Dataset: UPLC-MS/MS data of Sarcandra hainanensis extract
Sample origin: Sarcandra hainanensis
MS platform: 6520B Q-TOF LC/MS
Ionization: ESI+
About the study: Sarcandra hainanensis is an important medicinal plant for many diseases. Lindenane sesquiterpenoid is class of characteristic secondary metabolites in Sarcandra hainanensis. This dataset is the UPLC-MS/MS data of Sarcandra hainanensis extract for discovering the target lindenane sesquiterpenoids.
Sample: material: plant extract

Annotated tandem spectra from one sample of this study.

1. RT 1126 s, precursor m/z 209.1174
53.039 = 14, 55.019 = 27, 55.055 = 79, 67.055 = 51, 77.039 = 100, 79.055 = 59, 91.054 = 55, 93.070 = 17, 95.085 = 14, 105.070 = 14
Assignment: Ion formula C12H17O3+; adduct and structure open.
Annotated peaks: 105.070 C8H9+ | 95.085 C7H11+ | 93.070 C7H9+ | 91.054 C7H7+ | 79.055 C6H7+ | 77.039 C6H5+ | 67.055 C5H7+ | 55.055 C4H7+ | 55.019 C3H3O+ | 53.039 C4H5+

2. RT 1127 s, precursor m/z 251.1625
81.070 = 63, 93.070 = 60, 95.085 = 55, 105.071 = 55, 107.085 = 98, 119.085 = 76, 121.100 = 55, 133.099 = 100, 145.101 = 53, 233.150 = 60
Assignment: C15H23O3+; most likely C15H22O3 as [M+H]+. No structure assigned.
Annotated peaks: 119.085 C9H11+ | 107.085 C8H11+ | 95.085 C7H11+ | 93.070 C7H9+ | 81.070 C6H9+

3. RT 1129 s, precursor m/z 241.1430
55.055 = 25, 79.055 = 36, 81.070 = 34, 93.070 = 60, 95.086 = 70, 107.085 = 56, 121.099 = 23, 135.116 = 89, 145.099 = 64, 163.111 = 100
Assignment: C13H21O4+; most likely C13H20O4 as [M+H]+. No structure assigned.
Annotated peaks: 163.111 C11H15O+ (C2H6O3 lost) | 135.116 C10H15+ | 107.085 C8H11+ | 95.086 C7H11+ | 93.070 C7H9+ | 81.070 C6H9+ | 79.055 C6H7+ | 55.055 C4H7+

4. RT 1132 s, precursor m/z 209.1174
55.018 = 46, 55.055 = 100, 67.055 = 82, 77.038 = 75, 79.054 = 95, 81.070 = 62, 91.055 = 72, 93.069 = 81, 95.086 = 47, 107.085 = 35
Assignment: Ion formula C12H17O3+; adduct and structure open.
Annotated peaks: 107.085 C8H11+ | 95.086 C7H11+ | 93.069 C7H9+ | 91.055 C7H7+ | 81.070 C6H9+ | 79.054 C6H7+ | 77.038 C6H5+ | 67.055 C5H7+ | 55.055 C4H7+ | 55.018 C3H3O+

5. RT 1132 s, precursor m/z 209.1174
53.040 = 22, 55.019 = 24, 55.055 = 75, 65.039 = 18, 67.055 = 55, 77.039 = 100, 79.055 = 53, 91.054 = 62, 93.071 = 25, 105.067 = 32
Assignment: Ion formula C12H17O3+; adduct and structure open.
Annotated peaks: 93.071 C7H9+ | 91.054 C7H7+ | 79.055 C6H7+ | 77.039 C6H5+ | 67.055 C5H7+ | 65.039 C5H5+ | 55.055 C4H7+ | 53.040 C4H5+

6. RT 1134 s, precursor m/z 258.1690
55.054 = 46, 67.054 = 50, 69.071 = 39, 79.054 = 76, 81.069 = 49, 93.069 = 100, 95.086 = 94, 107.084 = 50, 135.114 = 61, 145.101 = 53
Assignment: Ion formula C13H24NO4+; adduct and structure open.
Annotated peaks: 107.084 C8H11+ | 95.086 C7H11+ | 93.069 C7H9+ | 81.069 C6H9+ | 79.054 C6H7+ | 69.071 C5H9+ | 67.054 C5H7+ | 55.054 C4H7+

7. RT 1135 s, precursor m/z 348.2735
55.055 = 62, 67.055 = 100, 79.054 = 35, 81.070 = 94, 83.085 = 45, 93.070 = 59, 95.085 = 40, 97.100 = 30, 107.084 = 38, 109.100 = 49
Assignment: C18H38NO5+; most likely C18H34O5 as [M+NH4]+. No structure assigned.
Annotated peaks: 109.100 C8H13+ | 107.084 C8H11+ | 97.100 C7H13+ | 95.085 C7H11+ | 93.070 C7H9+ | 83.085 C6H11+ | 81.070 C6H9+ | 79.054 C6H7+ | 67.055 C5H7+ | 55.055 C4H7+

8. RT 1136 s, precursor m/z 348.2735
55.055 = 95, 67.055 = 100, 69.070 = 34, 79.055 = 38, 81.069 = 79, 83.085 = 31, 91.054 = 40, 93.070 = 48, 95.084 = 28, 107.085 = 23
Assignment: C18H38NO5+; most likely C18H34O5 as [M+NH4]+. No structure assigned.
Annotated peaks: 107.085 C8H11+ | 95.084 C7H11+ | 93.070 C7H9+ | 91.054 C7H7+ | 83.085 C6H11+ | 81.069 C6H9+ | 79.055 C6H7+ | 69.070 C5H9+ | 67.055 C5H7+ | 55.055 C4H7+

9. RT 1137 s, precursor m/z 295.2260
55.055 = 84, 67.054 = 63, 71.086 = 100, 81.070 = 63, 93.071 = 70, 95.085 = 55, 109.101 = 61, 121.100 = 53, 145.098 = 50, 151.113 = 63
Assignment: Ion formula C18H31O3+; adduct and structure open.
Annotated peaks: 109.101 C8H13+ | 95.085 C7H11+ | 93.071 C7H9+ | 81.070 C6H9+ | 71.086 C5H11+ | 67.054 C5H7+ | 55.055 C4H7+

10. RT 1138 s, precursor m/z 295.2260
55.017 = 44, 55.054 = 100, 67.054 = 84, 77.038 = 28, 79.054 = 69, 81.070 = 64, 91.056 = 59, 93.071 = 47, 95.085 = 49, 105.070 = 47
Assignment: Ion formula C18H31O3+; adduct and structure open.
Annotated peaks: 105.070 C8H9+ | 95.085 C7H11+ | 81.070 C6H9+ | 79.054 C6H7+ | 77.038 C6H5+ | 67.054 C5H7+ | 55.054 C4H7+ | 55.017 C3H3O+

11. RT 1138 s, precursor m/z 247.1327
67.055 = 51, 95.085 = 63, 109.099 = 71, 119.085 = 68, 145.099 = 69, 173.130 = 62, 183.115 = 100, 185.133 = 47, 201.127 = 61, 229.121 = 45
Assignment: Ion formula C15H19O3+; adduct and structure open.
Annotated peaks: 229.121 C15H17O2+ (H2O lost) | 201.127 C14H17O+ (CH2O2 lost) | 185.133 C14H17+ (CH2O3 lost) | 183.115 C14H15+ (CH2O2 + H2O lost) | 173.130 C13H17+ (C2H2O3 lost) | 119.085 C9H11+ | 109.099 C8H13+ | 95.085 C7H11+ | 67.055 C5H7+

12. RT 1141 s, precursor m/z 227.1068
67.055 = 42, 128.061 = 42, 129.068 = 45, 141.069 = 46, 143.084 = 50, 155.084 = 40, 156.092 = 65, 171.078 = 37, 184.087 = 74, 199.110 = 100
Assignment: Ion formula C15H15O2+; adduct and structure open.
Annotated peaks: 199.110 C14H15O+ (CO lost) | 171.078 C12H11O+ (C3H4O lost) | 155.084 C12H11+ (C3H4O2 lost) | 143.084 C11H11+ (C4H4O2 lost) | 141.069 C11H9+ (C4H6O2 lost) | 67.055 C5H7+

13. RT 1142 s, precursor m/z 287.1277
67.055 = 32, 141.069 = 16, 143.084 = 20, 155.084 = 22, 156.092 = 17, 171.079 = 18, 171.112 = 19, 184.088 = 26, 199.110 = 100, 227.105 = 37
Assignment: Ion formula C17H19O4+; adduct and structure open.
Possible structures for C17H18O4 [M+H]+ (probability): Chlojaponilactone B, C=C1C2CC2C2(C)C=C3OC(=O)C(C)=C3C(OC(C)=O)C12 (0.16) | C=C1C2CC2C2(C)C=C3OC(=O)C(COC(C)=O)=C3CC12 (0.06) | not listed (0.78)
Annotated peaks: 227.105 C15H15O2+ (C2H4O2 lost) | 199.110 C14H15O+ (C3H4O3 lost) | 171.079 C12H11O+ | 155.084 C12H11+ | 143.084 C11H11+ | 141.069 C11H9+ | 67.055 C5H7+

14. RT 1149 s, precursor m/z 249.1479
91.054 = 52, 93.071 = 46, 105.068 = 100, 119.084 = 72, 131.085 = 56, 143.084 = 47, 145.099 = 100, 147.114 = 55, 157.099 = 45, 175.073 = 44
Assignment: C15H21O3+; most likely C15H20O3 as [M+H]+. No structure assigned. Class: Prenol lipids.
Annotated peaks: 175.073 C11H11O2+ (C4H10O lost) | 157.099 C12H13+ (C3H8O3 lost) | 143.084 C11H11+ | 119.084 C9H11+ | 105.068 C8H9+ | 93.071 C7H9+ | 91.054 C7H7+

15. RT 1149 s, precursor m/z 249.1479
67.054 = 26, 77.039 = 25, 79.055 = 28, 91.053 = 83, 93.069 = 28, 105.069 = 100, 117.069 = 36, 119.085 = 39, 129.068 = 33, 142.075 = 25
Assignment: C15H21O3+; most likely C15H20O3 as [M+H]+. No structure assigned. Class: Prenol lipids.
Annotated peaks: 119.085 C9H11+ | 117.069 C9H9+ | 105.069 C8H9+ | 93.069 C7H9+ | 91.053 C7H7+ | 79.055 C6H7+ | 77.039 C6H5+ | 67.054 C5H7+

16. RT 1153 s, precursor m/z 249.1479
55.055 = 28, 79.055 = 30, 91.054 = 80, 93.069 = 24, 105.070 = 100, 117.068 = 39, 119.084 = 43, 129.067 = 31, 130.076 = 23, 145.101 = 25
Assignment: C15H21O3+; most likely C15H20O3 as [M+H]+. No structure assigned. Class: Prenol lipids.
Annotated peaks: 119.084 C9H11+ | 117.068 C9H9+ | 105.070 C8H9+ | 93.069 C7H9+ | 91.054 C7H7+ | 79.055 C6H7+ | 55.055 C4H7+

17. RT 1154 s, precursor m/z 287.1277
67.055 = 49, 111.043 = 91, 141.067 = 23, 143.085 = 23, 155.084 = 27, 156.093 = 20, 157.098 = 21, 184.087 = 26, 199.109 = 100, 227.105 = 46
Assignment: Ion formula C17H19O4+; adduct and structure open.
Possible structures for C17H18O4 [M+H]+ (probability): Chlojaponilactone B, C=C1C2CC2C2(C)C=C3OC(=O)C(C)=C3C(OC(C)=O)C12 (0.16) | C=C1C2CC2C2(C)C=C3OC(=O)C(COC(C)=O)=C3CC12 (0.06) | not listed (0.78)
Annotated peaks: 227.105 C15H15O2+ (C2H4O2 lost) | 199.109 C14H15O+ (C3H4O3 lost) | 155.084 C12H11+ | 143.085 C11H11+ | 111.043 C6H7O2+ | 67.055 C5H7+

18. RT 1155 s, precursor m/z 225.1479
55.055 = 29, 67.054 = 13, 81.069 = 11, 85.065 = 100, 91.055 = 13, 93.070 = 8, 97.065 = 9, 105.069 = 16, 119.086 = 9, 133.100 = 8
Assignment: Ion formula C13H21O3+; adduct and structure open.
Possible structures for C13H20O3 [M+H]+ (probability): Methyl jasmonate, CCC=CCC1C(=O)CCC1CC(=O)OC (0.07) | 5,8-dioxadispiro[5.0.57.36]pentadecan-13-one, O=C1CCC2(CCCCO2)C12CCCCO2 (0.04) | cyclobutyl(2,6-dioxaspiro[4.5]decan-9-yl)methanone, O=C(C1CCC1)C1CCOC2(CCOC2)C1 (0.03) | not listed (0.86)
Annotated peaks: 119.086 C9H11+ | 105.069 C8H9+ | 97.065 C6H9O+ | 93.070 C7H9+ | 91.055 C7H7+ | 85.065 C5H9O+ | 81.069 C6H9+ | 67.054 C5H7+ | 55.055 C4H7+

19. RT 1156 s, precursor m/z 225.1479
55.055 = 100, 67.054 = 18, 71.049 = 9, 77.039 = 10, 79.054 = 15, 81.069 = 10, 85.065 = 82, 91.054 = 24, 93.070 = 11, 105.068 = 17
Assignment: C13H21O3+; most likely C13H20O3 as [M+H]+. No structure assigned.
Possible structures for C13H20O3 [M+H]+ (probability): Methyl jasmonate, CCC=CCC1C(=O)CCC1CC(=O)OC (0.08) | 5,8-dioxadispiro[5.0.57.36]pentadecan-13-one, O=C1CCC2(CCCCO2)C12CCCCO2 (0.04) | cyclobutyl(2,6-dioxaspiro[4.5]decan-9-yl)methanone, O=C(C1CCC1)C1CCOC2(CCOC2)C1 (0.03) | not listed (0.85)
Annotated peaks: 105.068 C8H9+ | 93.070 C7H9+ | 91.054 C7H7+ | 85.065 C5H9O+ | 81.069 C6H9+ | 79.054 C6H7+ | 77.039 C6H5+ | 71.049 C4H7O+ | 67.054 C5H7+ | 55.055 C4H7+

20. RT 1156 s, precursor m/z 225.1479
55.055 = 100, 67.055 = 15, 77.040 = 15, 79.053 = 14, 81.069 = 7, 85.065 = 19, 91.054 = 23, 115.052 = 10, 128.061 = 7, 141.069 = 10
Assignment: Ion formula C13H21O3+; adduct and structure open.
Possible structures for C13H20O3 [M+H]+ (probability): Methyl jasmonate, CCC=CCC1C(=O)CCC1CC(=O)OC (0.08) | 5,8-dioxadispiro[5.0.57.36]pentadecan-13-one, O=C1CCC2(CCCCO2)C12CCCCO2 (0.04) | cyclobutyl(2,6-dioxaspiro[4.5]decan-9-yl)methanone, O=C(C1CCC1)C1CCOC2(CCOC2)C1 (0.03) | not listed (0.85)
Annotated peaks: 141.069 C11H9+ (C2H12O3 lost) | 91.054 C7H7+ | 85.065 C5H9O+ | 81.069 C6H9+ | 79.053 C6H7+ | 67.055 C5H7+ | 55.055 C4H7+

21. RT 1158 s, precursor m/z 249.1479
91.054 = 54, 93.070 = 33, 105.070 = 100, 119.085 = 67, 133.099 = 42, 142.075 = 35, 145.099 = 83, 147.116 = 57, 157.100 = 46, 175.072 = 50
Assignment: C15H21O3+; most likely C15H20O3 as [M+H]+. No structure assigned. Class: Prenol lipids.
Annotated peaks: 157.100 C12H13+ (C3H8O3 lost) | 147.116 C11H15+ | 119.085 C9H11+ | 105.070 C8H9+ | 93.070 C7H9+ | 91.054 C7H7+

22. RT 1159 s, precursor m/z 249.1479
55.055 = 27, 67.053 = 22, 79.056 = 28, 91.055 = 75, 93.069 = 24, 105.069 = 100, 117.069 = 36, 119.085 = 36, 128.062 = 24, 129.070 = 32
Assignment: C15H21O3+; most likely C15H20O3 as [M+H]+. No structure assigned. Class: Prenol lipids.
Annotated peaks: 119.085 C9H11+ | 117.069 C9H9+ | 105.069 C8H9+ | 93.069 C7H9+ | 91.055 C7H7+ | 67.053 C5H7+ | 55.055 C4H7+

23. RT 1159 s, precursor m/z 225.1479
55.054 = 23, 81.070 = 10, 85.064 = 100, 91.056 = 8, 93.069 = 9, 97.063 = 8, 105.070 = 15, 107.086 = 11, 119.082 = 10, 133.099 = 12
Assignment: Ion formula C13H21O3+; adduct and structure open.
Possible structures for C13H20O3 [M+H]+ (probability): Methyl jasmonate, CCC=CCC1C(=O)CCC1CC(=O)OC (0.28) | Cadopherone A, CCC(C)C1=C2C(=O)OC(C)C(C)C2CO1 (0.08) | not listed (0.64)
Annotated peaks: 107.086 C8H11+ | 105.070 C8H9+ | 97.063 C6H9O+ | 93.069 C7H9+ | 85.064 C5H9O+ | 81.070 C6H9+ | 55.054 C4H7+

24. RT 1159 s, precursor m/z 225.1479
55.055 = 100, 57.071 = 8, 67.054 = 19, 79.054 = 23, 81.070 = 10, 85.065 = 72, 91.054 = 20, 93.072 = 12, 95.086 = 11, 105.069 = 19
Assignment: Ion formula C13H21O3+; adduct and structure open.
Possible structures for C13H20O3 [M+H]+ (probability): Methyl jasmonate, CCC=CCC1C(=O)CCC1CC(=O)OC (0.08) | 5,8-dioxadispiro[5.0.57.36]pentadecan-13-one, O=C1CCC2(CCCCO2)C12CCCCO2 (0.04) | cyclobutyl(2,6-dioxaspiro[4.5]decan-9-yl)methanone, O=C(C1CCC1)C1CCOC2(CCOC2)C1 (0.03) | not listed (0.85)
Annotated peaks: 105.069 C8H9+ | 95.086 C7H11+ | 91.054 C7H7+ | 85.065 C5H9O+ | 81.070 C6H9+ | 79.054 C6H7+ | 67.054 C5H7+ | 55.055 C4H7+

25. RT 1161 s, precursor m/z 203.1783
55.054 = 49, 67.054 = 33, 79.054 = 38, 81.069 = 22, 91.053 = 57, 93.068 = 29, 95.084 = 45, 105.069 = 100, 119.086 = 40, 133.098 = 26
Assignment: Ion formula C15H23+; adduct and structure open.
Annotated peaks: 119.086 C9H11+ (C6H12 lost) | 105.069 C8H9+ (C7H14 lost) | 95.084 C7H11+ | 93.068 C7H9+ | 91.053 C7H7+ | 81.069 C6H9+ | 79.054 C6H7+ | 67.054 C5H7+ | 55.054 C4H7+

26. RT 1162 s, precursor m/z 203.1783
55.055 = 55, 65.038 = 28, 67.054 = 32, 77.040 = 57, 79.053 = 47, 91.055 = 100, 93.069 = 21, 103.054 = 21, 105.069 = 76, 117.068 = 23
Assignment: Ion formula C15H23+; adduct and structure open.
Annotated peaks: 117.068 C9H9+ (C6H14 lost) | 105.069 C8H9+ (C7H14 lost) | 103.054 C8H7+ | 93.069 C7H9+ | 91.055 C7H7+ | 79.053 C6H7+ | 77.040 C6H5+ | 67.054 C5H7+ | 65.038 C5H5+ | 55.055 C4H7+

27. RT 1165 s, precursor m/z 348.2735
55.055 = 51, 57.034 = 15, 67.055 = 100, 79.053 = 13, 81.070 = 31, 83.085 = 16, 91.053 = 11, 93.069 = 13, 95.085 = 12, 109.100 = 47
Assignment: C18H38NO5+; most likely C18H34O5 as [M+NH4]+. No structure assigned.
Annotated peaks: 109.100 C8H13+ | 95.085 C7H11+ | 93.069 C7H9+ | 91.053 C7H7+ | 83.085 C6H11+ | 81.070 C6H9+ | 79.053 C6H7+ | 67.055 C5H7+ | 57.034 C3H5O+ | 55.055 C4H7+

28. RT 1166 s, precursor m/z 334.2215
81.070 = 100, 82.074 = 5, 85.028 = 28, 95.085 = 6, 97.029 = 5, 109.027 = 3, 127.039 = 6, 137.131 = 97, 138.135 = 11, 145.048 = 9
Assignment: Level 3: related to the [M+NH4]+ ion of Linalyl beta-vicianoside, C=CC(C)(CCC=C(C)C)OC1OC(COC2OCC(O)C(O)C2O)C(O)C(O)C1O, with -C5H8O4 (-132.0423 Da). Ion C16H32NO6+, neutral C16H28O6. The link is tentative.
Annotated peaks: 145.048 C6H9O4+ | 137.131 C10H17+ | 127.039 C6H7O3+ | 109.027 C6H5O2+ | 97.029 C5H5O2+ | 95.085 C7H11+ | 85.028 C4H5O2+ | 81.070 C6H9+

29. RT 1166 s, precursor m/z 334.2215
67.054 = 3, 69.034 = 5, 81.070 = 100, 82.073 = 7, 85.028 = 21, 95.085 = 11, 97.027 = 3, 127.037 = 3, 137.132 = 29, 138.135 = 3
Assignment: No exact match. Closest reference: Linalyl beta-vicianoside, C=CC(C)(CCC=C(C)C)OC1OC(COC2OCC(O)C(O)C2O)C(O)C(O)C1O ([M+NH4]+ 466.2647), shifted by -132.0423 (-C5H8O4). Ion C16H32NO6+, neutral C16H28O6. The scaffold is a hypothesis.
Annotated peaks: 137.132 C10H17+ | 127.037 C6H7O3+ | 97.027 C5H5O2+ | 95.085 C7H11+ | 85.028 C4H5O2+ | 81.070 C6H9+ | 69.034 C4H5O+ | 67.054 C5H7+

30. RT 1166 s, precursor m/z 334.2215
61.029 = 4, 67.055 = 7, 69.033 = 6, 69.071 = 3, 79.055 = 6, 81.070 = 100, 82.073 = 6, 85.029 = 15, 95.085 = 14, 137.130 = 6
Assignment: C16H32NO6+; most likely C16H28O6 as [M+NH4]+. No structure assigned.
Possible structures for C16H28O6 [M+NH4]+ (probability): linalool glucoside, C=CC(C)(CCC=C(C)C)OC1OC(CO)C(O)C(O)C1O (0.09) | Geranyl beta-D-glucopyranoside, CC(C)=CCCC(C)=CCOC1OC(CO)C(O)C(O)C1O (0.06) | not listed (0.85)
Annotated peaks: 95.085 C7H11+ | 85.029 C4H5O2+ | 81.070 C6H9+ | 79.055 C6H7+ | 69.033 C4H5O+ | 67.055 C5H7+

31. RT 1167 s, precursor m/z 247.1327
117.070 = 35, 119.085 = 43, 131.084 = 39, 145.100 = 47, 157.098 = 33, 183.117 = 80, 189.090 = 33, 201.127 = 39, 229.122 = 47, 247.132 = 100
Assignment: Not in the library, but it fragments like parthenolide (C=C1C(=O)OC2C1CCC(C)=CCCC1(C)OC21) offset by -2.0157 = -H2. So [M+H]+ of C15H18O3. The formula is firmer than the structure.
Annotated peaks: 247.132 C15H19O3+ (precursor) | 229.122 C15H17O2+ (H2O lost) | 201.127 C14H17O+ (CH2O2 lost) | 189.090 C12H13O2+ (C3H6O lost) | 183.117 C14H15+ (CH2O2 + H2O lost) | 119.085 C9H11+ | 117.070 C9H9+

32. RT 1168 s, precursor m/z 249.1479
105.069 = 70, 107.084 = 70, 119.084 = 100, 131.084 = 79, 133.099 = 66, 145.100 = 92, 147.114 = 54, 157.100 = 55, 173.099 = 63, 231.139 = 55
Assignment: C15H21O3+; most likely C15H20O3 as [M+H]+. No structure assigned.
Annotated peaks: 231.139 C15H19O2+ (H2O lost) | 157.100 C12H13+ (C3H8O3 lost) | 119.084 C9H11+ | 107.084 C8H11+ | 105.069 C8H9+

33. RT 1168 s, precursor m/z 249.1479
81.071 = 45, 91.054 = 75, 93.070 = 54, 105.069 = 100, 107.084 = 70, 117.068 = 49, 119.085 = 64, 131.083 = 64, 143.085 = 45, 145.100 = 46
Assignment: C15H21O3+; most likely C15H20O3 as [M+H]+. No structure assigned. Class: Prenol lipids.
Annotated peaks: 143.085 C11H11+ | 119.085 C9H11+ | 117.068 C9H9+ | 107.084 C8H11+ | 105.069 C8H9+ | 93.070 C7H9+ | 91.054 C7H7+ | 81.071 C6H9+

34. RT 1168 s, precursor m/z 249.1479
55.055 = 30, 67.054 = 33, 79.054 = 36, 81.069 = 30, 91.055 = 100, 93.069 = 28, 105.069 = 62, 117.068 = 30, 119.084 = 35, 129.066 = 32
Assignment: C15H21O3+; most likely C15H20O3 as [M+H]+. No structure assigned.
Annotated peaks: 119.084 C9H11+ | 117.068 C9H9+ | 105.069 C8H9+ | 93.069 C7H9+ | 91.055 C7H7+ | 81.069 C6H9+ | 79.054 C6H7+ | 67.054 C5H7+ | 55.055 C4H7+

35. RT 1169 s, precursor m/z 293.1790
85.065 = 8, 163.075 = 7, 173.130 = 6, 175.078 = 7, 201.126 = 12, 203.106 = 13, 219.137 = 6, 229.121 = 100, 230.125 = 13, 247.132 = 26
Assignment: No annotation.

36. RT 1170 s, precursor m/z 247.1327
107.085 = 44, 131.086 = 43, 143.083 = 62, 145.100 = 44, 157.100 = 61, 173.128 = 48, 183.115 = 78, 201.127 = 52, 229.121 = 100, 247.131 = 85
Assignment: Ion formula C15H19O3+; adduct and structure open. Class: Prenol lipids.
Annotated peaks: 247.131 C15H19O3+ (precursor) | 229.121 C15H17O2+ (H2O lost) | 201.127 C14H17O+ (CH2O2 lost) | 183.115 C14H15+ (CH2O2 + H2O lost) | 157.100 C12H13+ (C3H6O3 lost) | 107.085 C8H11+

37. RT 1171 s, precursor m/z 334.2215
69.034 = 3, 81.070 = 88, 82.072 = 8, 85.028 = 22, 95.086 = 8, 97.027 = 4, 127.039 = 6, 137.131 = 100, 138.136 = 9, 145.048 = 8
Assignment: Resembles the [M+NH4]+ spectrum of Linalyl beta-vicianoside (C=CC(C)(CCC=C(C)C)OC1OC(COC2OCC(O)C(O)C2O)C(O)C(O)C1O, m/z 466.2647); the precursor differs by -C5H8O4. Formula C16H28O6, [M+NH4]+. The formula is firmer than the structure.
Annotated peaks: 145.048 C6H9O4+ | 137.131 C10H17+ | 127.039 C6H7O3+ | 97.027 C5H5O2+ | 95.086 C7H11+ | 85.028 C4H5O2+ | 81.070 C6H9+ | 69.034 C4H5O+

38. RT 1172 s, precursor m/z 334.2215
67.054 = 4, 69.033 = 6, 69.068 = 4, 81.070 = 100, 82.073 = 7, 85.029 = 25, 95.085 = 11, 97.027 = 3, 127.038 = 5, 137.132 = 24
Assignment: Level 3: related to the [M+NH4]+ ion of Linalyl beta-vicianoside, C=CC(C)(CCC=C(C)C)OC1OC(COC2OCC(O)C(O)C2O)C(O)C(O)C1O, with -C5H8O4 (-132.0423 Da). That gives C16H28O6 ([M+NH4]+). The scaffold is a hypothesis.
Annotated peaks: 137.132 C10H17+ | 127.038 C6H7O3+ | 97.027 C5H5O2+ | 95.085 C7H11+ | 85.029 C4H5O2+ | 81.070 C6H9+ | 69.068 C5H9+ | 69.033 C4H5O+ | 67.054 C5H7+
